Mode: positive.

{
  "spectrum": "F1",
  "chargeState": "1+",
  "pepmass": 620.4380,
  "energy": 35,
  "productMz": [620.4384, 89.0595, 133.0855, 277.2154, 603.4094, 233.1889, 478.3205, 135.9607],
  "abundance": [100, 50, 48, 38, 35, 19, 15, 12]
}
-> Fragments: 603.4094 C32H59O10+, 277.2154 C18H29O2+, 233.1889 C16H25O+, 89.0595 C4H9O2+. Likely formula C32H58O10 ([M+NH4]+, ion C32H62NO10+). Estimated probability 0.94. Eluted at 55 s.
Candidates for C32H58O10 [M+NH4]+, with the chance of each: Igepal CA, CC(C)(C)CC(C)(C)c1ccc(OCCOCCOCCOCCOCCOCCOCCOCCOCCO)cc1 (0.36) | CCCCCCCCc1ccc(OCCOCCOCCOCCOCCOCCOCCOCCOCCO)cc1 (0.17) | CCCCCCCCc1ccccc1OCCOCCOCCOCCOCCOCCOCCOCCOCCO (0.03) | something else (0.44)

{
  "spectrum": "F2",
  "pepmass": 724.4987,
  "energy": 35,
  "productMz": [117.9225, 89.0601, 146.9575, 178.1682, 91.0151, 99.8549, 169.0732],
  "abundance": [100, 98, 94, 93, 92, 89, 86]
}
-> No annotation. Eluted at 66 s.

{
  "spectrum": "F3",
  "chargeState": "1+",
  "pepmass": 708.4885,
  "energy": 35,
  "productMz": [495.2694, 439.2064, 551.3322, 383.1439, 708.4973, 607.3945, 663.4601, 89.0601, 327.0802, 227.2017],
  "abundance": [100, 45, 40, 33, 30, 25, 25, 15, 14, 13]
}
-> Not annotated. Eluted at 73 s.

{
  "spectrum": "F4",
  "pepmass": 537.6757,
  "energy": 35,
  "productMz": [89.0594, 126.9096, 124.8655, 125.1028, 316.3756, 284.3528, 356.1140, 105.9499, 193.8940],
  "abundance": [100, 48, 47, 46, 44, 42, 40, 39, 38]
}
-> No confident match or formula. Eluted at 74 s.

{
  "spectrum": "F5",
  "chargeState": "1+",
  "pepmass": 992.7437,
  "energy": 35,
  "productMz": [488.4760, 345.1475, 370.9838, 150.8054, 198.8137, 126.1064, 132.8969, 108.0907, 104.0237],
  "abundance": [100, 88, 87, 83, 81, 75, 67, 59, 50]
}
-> No annotation. Eluted at 76 s.

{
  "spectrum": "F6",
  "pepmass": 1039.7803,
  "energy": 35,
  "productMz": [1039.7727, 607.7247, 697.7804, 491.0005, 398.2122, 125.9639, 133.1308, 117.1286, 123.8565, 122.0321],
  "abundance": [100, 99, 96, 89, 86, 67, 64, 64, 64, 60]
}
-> Unassigned. Eluted at 76 s.

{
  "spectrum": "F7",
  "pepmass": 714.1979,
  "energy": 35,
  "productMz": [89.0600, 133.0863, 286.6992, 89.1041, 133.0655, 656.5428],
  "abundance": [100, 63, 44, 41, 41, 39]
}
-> No annotation. Eluted at 85 s.

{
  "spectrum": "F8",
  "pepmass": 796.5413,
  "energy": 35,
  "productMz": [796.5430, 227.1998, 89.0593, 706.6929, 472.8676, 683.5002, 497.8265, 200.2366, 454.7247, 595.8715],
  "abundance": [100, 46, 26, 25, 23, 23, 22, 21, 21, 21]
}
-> Unassigned. Eluted at 89 s.

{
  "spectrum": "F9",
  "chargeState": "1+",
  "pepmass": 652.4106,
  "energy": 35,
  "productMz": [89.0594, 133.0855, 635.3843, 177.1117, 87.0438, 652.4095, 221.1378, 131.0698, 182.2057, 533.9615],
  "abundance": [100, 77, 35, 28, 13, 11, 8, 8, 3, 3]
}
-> Fragments: 177.1117 C8H17O4+, 89.0594 C4H9O2+. Formula C28H58O15, ion [M+NH4]+. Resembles HO-PEG14-OH (OCCOCCOCCOCCOCCOCCOCCOCCOCCOCCOCCOCCOCCOCCO) but not peak for peak; possibly an isomer. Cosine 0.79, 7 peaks. Eluted at 99 s.

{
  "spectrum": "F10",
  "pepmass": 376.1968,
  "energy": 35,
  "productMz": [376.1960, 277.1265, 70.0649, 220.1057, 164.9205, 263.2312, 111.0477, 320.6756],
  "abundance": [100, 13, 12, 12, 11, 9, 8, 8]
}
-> Unknown. Eluted at 100 s.

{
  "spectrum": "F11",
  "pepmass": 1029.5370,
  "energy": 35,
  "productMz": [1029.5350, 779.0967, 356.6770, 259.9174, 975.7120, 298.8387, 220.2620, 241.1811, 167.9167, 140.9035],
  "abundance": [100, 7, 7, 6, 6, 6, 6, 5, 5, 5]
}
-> No confident match or formula. Eluted at 103 s.

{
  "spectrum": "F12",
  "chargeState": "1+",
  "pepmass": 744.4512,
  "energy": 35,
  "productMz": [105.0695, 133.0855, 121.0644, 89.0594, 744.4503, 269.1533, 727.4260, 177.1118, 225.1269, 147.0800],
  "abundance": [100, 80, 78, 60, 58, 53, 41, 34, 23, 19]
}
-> Assigned ions: 727.4260 C38H63O13+, 269.1533 C18H21O2+, 177.1118 C8H17O4+, 121.0644 C8H9O+, 105.0695 C8H9+, 89.0594 C4H9O2+. Likely formula C38H62O13 ([M+NH4]+, ion C38H66NO13+). Estimated probability 0.89. Eluted at 105 s.

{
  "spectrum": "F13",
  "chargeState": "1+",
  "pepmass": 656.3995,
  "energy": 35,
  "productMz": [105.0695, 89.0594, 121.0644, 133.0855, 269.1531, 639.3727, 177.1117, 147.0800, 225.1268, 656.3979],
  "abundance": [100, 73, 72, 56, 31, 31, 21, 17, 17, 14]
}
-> Peaks explained: 269.1531 C18H21O2+, 121.0644 C8H9O+, 105.0695 C8H9+, 89.0594 C4H9O2+. Likely formula C34H54O11 ([M+NH4]+, ion C34H58NO11+). Estimated probability 0.97. Eluted at 108 s.
Candidates for C34H54O11 [M+NH4]+, with the chance of each: CC(c1ccccc1)c1ccc(OCCOCCOCCOCCOCCOCCOCCOCCOCCOCCO)cc1 (in silico) (0.08) | CC(c1ccccc1)c1ccccc1OCCOCCOCCOCCOCCOCCOCCOCCOCCOCCO (in silico) (0.03) | something else (0.89)

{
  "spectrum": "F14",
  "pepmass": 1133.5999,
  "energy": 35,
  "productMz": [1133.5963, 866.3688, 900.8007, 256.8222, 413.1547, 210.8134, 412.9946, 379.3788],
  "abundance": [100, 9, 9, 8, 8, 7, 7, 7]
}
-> No confident match or formula. Eluted at 111 s.

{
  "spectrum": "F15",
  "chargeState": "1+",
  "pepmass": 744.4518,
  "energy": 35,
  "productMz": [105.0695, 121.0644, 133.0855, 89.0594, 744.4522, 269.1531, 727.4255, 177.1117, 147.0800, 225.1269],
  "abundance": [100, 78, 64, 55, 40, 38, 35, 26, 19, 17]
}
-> Fragment formulas: 121.0644 C8H9O+, 105.0695 C8H9+. Likely formula C38H62O13 ([M+NH4]+, ion C38H66NO13+). Estimated probability 0.89. Eluted at 111 s.

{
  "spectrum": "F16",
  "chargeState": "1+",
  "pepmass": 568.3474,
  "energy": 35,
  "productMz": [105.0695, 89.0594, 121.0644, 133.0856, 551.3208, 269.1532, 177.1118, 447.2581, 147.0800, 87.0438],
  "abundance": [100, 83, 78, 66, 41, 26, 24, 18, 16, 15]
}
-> Assigned ions: 551.3208 C30H47O9+, 269.1532 C18H21O2+, 177.1118 C8H17O4+, 121.0644 C8H9O+, 105.0695 C8H9+, 89.0594 C4H9O2+. Likely formula C30H46O9 ([M+NH4]+, ion C30H50NO9+). Estimated probability 0.88. Eluted at 113 s.
Candidates for C30H46O9 [M+NH4]+, with the chance of each: CC(c1ccccc1)c1ccc(OCCOCCOCCOCCOCCOCCOCCOCCO)cc1 (in silico) (0.10) | something else (0.90)

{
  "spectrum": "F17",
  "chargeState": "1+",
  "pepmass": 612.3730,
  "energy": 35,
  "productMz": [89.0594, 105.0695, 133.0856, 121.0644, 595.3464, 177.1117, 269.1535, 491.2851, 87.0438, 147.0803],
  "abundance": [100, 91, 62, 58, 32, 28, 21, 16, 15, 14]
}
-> Peaks explained: 595.3464 C32H51O10+, 269.1535 C18H21O2+, 177.1117 C8H17O4+, 121.0644 C8H9O+, 105.0695 C8H9+, 89.0594 C4H9O2+. Composition C32H54NO10+; not identified further. Estimated probability 0.90. Eluted at 115 s.

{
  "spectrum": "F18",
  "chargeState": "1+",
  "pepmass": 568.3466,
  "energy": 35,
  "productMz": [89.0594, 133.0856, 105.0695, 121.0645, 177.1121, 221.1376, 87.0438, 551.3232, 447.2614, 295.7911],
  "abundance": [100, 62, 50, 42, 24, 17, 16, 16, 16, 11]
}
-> Peaks explained: 121.0645 C8H9O+, 105.0695 C8H9+, 89.0594 C4H9O2+. Likely formula C30H46O9 ([M+NH4]+, ion C30H50NO9+). Estimated probability 0.90. Eluted at 116 s.
Candidates for C30H46O9 [M+NH4]+, with the chance of each: CC(c1ccccc1)c1ccc(OCCOCCOCCOCCOCCOCCOCCOCCO)cc1 (in silico) (0.17) | something else (0.83)

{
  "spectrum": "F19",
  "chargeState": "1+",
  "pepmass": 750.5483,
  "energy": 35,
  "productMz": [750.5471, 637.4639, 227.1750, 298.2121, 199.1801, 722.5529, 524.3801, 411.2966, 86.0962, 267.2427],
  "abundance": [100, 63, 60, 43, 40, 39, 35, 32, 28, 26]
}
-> Fragments: 637.4639 C33H61N6O6+, 298.2121 C15H28N3O3+, 227.1750 C12H23N2O2+, 199.1801 C11H23N2O+. Likely formula C39H71N7O7 ([M+H]+, ion C39H72N7O7+). Class: Carboxylic acids and derivatives. Estimated probability 0.99. Eluted at 124 s.
Candidates for C39H71N7O7 [M+H]+, with the chance of each: CC(C)CC1NC(=O)C(C)NC(=O)C(CC(C)C)NC(=O)C(CC(C)C)NC(=O)C(CC(C)C)NC(=O)C(CC(C)C)NC(=O)C(CC(C)C)NC1=O (in silico) (0.13) | something else (0.87)

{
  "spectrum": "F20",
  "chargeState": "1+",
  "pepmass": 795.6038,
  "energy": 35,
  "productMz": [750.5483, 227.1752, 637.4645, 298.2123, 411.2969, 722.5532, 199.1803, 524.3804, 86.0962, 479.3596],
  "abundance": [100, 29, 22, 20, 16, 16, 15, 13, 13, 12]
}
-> No confident match or formula. Eluted at 124 s.

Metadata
Organism: Homo sapiens
Mass spectrometer: Obitrap ID-X Tribrid
Study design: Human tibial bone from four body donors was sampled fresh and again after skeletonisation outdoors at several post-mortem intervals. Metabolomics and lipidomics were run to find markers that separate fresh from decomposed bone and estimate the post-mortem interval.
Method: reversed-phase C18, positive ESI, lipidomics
Material: tibial bone
Time: 219 days post-mortem
Decomposition stage: Skeletonised
Clinical group: deceased body donor
Dataset: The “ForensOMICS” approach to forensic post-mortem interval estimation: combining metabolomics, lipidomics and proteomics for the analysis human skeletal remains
